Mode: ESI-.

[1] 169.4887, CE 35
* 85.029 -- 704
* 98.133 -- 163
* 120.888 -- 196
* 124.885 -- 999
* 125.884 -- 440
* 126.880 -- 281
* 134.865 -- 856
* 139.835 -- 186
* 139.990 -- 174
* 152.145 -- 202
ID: No annotation. It comes off at 13.4 min.

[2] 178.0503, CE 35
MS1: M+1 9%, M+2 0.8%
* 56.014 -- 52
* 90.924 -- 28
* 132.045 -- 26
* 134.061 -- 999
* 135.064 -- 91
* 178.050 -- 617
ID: Composition C9H8NO3-; not identified further. (p = 1.00). It comes off at 13.5 min.
Annotated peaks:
  178.050: C9H8NO3- precursor
  134.061: C8H8NO-
  56.014: C2H2NO-

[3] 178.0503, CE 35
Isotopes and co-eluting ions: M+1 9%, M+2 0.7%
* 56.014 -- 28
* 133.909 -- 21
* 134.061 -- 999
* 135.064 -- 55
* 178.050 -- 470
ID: Composition C9H8NO3-; not identified further. (p = 1.00). It comes off at 13.4 min.
Annotated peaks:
  178.050: C9H8NO3- precursor
  134.061: C8H8NO-

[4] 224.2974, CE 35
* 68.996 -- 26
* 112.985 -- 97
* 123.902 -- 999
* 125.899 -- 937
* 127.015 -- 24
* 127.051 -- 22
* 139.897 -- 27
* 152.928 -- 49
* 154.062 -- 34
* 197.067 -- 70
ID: Not annotated. It comes off at 13.4 min.

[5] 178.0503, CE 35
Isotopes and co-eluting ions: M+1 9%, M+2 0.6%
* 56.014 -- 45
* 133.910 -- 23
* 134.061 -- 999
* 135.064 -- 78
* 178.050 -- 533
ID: Composition C9H8NO3-; not identified further. (p = 1.00). It comes off at 13.6 min.
Annotated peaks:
  178.050: C9H8NO3- precursor
  134.061: C8H8NO-
  56.014: C2H2NO-

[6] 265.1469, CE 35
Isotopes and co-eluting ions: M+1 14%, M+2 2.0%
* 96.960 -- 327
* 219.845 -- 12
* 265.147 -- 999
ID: Ion C12H25O4S-, likely [M-H]- of C12H26O4S; structure open. Likely class: Organic sulfuric acids and derivatives. (p = 0.92). It comes off at 13.6 min.
Candidates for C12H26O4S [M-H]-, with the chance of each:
  30% Dodecyl sulfate, CCCCCCCCCCCCOS(=O)(=O)O
  4% dodecan-5-yl hydrogen sulfate, CCCCCCCC(CCCC)OS(=O)(=O)O
  3% 2-butyloctyl hydrogen sulfate, CCCCCCC(CCCC)COS(=O)(=O)O
  3% dodecan-4-yl hydrogen sulfate, CCCCCCCCC(CCC)OS(=O)(=O)O
  60% other
Annotated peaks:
  265.147: C12H25O4S- precursor
  96.960: HO4S-

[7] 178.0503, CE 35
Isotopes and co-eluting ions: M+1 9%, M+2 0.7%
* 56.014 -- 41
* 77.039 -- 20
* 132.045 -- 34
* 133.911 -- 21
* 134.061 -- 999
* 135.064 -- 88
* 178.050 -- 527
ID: Composition C9H8NO3-; not identified further. (p = 1.00). It comes off at 13.6 min.
Annotated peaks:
  178.050: C9H8NO3- precursor
  134.061: C8H8NO-
  56.014: C2H2NO-

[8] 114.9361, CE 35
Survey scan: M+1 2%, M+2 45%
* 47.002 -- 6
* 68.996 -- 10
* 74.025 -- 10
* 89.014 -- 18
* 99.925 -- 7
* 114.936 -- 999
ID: No confident match or formula. It comes off at 13.5 min.

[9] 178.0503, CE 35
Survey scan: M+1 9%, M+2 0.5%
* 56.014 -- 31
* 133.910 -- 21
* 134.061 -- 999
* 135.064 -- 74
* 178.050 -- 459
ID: Composition C9H8NO3-; not identified further. (p = 1.00). It comes off at 13.5 min.
Annotated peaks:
  178.050: C9H8NO3- precursor
  134.061: C8H8NO-

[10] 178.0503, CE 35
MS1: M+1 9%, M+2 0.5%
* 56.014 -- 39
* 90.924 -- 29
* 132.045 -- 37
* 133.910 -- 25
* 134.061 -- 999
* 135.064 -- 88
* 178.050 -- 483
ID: Composition C9H8NO3-; not identified further. (p = 1.00). It comes off at 13.5 min.
Annotated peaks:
  178.050: C9H8NO3- precursor
  134.061: C8H8NO-

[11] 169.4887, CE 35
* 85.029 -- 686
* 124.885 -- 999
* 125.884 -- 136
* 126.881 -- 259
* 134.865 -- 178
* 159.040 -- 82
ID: Unknown. It comes off at 13.5 min.

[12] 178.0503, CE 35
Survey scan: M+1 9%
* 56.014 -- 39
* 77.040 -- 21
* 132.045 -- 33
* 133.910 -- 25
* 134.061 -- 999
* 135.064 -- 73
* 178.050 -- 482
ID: Composition C9H8NO3-; not identified further. (p = 1.00). It comes off at 13.4 min.
Annotated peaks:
  178.050: C9H8NO3- precursor
  134.061: C8H8NO-

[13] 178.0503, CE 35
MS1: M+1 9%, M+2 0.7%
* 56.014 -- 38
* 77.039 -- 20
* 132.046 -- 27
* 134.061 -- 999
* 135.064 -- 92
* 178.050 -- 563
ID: Composition C9H8NO3-; not identified further. (p = 1.00). It comes off at 13.5 min.
Annotated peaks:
  178.050: C9H8NO3- precursor
  134.061: C8H8NO-

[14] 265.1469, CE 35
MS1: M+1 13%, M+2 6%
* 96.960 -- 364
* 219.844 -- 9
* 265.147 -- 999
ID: Dodecyl sulfate, CCCCCCCCCCCCOS(=O)(=O)O or a close isomer (C12H26O4S, [M-H]-). Likely class: Organic sulfuric acids and derivatives. (p = 0.91). It comes off at 13.6 min.
Candidates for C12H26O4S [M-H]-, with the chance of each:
  91% Dodecyl sulfate, CCCCCCCCCCCCOS(=O)(=O)O
  9% other
Annotated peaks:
  265.147: C12H25O4S- precursor
  96.960: HO4S-

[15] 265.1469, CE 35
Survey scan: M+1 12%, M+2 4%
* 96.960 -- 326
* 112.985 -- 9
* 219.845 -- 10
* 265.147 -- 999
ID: Dodecyl sulfate, CCCCCCCCCCCCOS(=O)(=O)O or a close isomer (C12H26O4S, [M-H]-). Likely class: Organic sulfuric acids and derivatives. (p = 0.91). It comes off at 13.5 min.
Candidates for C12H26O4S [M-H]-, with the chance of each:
  91% Dodecyl sulfate, CCCCCCCCCCCCOS(=O)(=O)O
  9% other
Annotated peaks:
  265.147: C12H25O4S- precursor
  96.960: HO4S-

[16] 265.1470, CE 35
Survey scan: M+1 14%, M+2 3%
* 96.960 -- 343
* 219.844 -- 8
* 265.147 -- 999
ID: Dodecyl sulfate, CCCCCCCCCCCCOS(=O)(=O)O or a close isomer (C12H26O4S, [M-H]-). Likely class: Organic sulfuric acids and derivatives. (p = 0.91). It comes off at 13.5 min.
Candidates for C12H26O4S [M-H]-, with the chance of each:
  91% Dodecyl sulfate, CCCCCCCCCCCCOS(=O)(=O)O
  9% other
Annotated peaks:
  265.147: C12H25O4S- precursor
  96.960: HO4S-

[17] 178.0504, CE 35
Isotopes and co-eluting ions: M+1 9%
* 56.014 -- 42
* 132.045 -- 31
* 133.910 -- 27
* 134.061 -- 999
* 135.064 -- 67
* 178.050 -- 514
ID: Composition C9H8NO3-; not identified further. (p = 1.00). It comes off at 13.5 min.
Annotated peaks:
  178.050: C9H8NO3- precursor
  134.061: C8H8NO-
  56.014: C2H2NO-

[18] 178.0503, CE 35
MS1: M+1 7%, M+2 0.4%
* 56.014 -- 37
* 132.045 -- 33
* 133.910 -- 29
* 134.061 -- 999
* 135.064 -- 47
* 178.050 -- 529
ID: Composition C9H8NO3-; not identified further. (p = 1.00). It comes off at 13.4 min.
Annotated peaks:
  178.050: C9H8NO3- precursor
  134.061: C8H8NO-

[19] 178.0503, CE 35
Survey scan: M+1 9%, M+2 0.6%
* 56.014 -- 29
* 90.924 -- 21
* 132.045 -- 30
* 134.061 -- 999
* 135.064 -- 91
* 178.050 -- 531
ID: Composition C9H8NO3-; not identified further. (p = 1.00). It comes off at 13.6 min.
Annotated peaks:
  178.050: C9H8NO3- precursor
  134.061: C8H8NO-

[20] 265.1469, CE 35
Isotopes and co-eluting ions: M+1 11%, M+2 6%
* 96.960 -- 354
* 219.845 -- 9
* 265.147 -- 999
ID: Dodecyl sulfate, CCCCCCCCCCCCOS(=O)(=O)O or a close isomer (C12H26O4S, [M-H]-). Likely class: Organic sulfuric acids and derivatives. (p = 0.91). It comes off at 13.6 min.
Candidates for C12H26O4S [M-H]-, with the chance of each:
  91% Dodecyl sulfate, CCCCCCCCCCCCOS(=O)(=O)O
  9% other
Annotated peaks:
  265.147: C12H25O4S- precursor
  96.960: HO4S-

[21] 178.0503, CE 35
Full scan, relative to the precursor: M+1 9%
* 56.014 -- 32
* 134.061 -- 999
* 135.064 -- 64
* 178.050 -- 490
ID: Composition C9H8NO3-; not identified further. (p = 1.00). It comes off at 13.4 min.
Annotated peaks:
  178.050: C9H8NO3- precursor
  134.061: C8H8NO-

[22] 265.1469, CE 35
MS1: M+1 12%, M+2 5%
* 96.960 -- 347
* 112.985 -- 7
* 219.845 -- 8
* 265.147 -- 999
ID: Dodecyl sulfate, CCCCCCCCCCCCOS(=O)(=O)O or a close isomer (C12H26O4S, [M-H]-). (p = 0.91). It comes off at 13.5 min.
Candidates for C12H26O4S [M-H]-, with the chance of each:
  91% Dodecyl sulfate, CCCCCCCCCCCCOS(=O)(=O)O
  9% other
Annotated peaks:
  265.147: C12H25O4S- precursor
  96.960: HO4S-

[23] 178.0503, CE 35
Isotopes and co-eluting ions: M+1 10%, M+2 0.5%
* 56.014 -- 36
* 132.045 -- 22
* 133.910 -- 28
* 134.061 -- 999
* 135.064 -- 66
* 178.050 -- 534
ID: Composition C9H8NO3-; not identified further. (p = 1.00). It comes off at 13.4 min.
Annotated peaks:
  178.050: C9H8NO3- precursor
  134.061: C8H8NO-

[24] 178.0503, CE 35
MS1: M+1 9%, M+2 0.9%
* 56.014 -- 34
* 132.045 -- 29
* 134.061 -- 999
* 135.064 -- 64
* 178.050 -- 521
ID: Composition C9H8NO3-; not identified further. (p = 1.00). It comes off at 13.5 min.
Annotated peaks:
  178.050: C9H8NO3- precursor
  134.061: C8H8NO-

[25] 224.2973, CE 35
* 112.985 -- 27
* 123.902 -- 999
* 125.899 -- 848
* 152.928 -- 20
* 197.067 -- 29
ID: No confident match or formula. It comes off at 13.4 min.

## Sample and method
Acquired on: Thermo Orbitrap Exploris 480
Preparation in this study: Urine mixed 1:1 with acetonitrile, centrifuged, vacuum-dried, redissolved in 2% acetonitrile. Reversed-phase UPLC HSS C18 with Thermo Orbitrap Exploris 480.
Run type: pooled QC
This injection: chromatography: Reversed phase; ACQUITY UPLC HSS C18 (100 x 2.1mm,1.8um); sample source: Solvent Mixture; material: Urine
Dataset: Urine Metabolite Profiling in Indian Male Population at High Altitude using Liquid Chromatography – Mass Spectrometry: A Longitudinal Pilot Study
